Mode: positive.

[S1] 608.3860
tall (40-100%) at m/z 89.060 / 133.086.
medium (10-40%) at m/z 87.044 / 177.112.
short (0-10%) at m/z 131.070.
Formula C26H54O14, ion [M+NH4]+. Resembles HO-PEG13-OH (OCCOCCOCCOCCOCCOCCOCCOCCOCCOCCOCCOCCOCCO) but not peak for peak; possibly an isomer. Elutes at 2.1 min.
Peak assignments: 87.044 = C4H7O2+; 89.060 = C4H9O2+; 133.086 = C6H13O3+; 177.112 = C8H17O4+

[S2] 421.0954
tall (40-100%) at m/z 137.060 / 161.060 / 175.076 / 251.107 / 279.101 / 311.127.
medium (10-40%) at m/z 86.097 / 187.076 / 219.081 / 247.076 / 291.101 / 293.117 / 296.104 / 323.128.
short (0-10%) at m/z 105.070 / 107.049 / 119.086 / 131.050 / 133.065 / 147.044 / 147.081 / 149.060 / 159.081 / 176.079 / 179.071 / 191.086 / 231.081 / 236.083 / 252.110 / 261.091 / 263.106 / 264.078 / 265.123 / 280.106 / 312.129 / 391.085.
Not annotated. Elutes at 2.2 min.

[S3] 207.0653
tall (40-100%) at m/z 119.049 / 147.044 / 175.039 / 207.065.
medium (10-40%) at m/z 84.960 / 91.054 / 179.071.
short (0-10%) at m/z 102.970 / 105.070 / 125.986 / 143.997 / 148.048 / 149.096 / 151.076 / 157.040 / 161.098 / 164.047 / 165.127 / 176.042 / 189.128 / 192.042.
Composition C11H11O4+; not identified further. Likely class: Cinnamic acids and derivatives. Elutes at 2.2 min.
Peak assignments: 91.054 = C7H7+; 119.049 = C8H7O+; 147.044 = C9H7O2+; 151.076 = C9H11O2+; 175.039 = C10H7O3+; 179.071 = C10H11O3+; 207.065 = precursor

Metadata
Source given for the study: environmental samples
Acquired on: Q Exactive
Preparation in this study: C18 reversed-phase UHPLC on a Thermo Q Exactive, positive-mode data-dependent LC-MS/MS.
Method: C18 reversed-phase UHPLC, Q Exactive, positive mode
Data set: EMP 500 Metabolomics
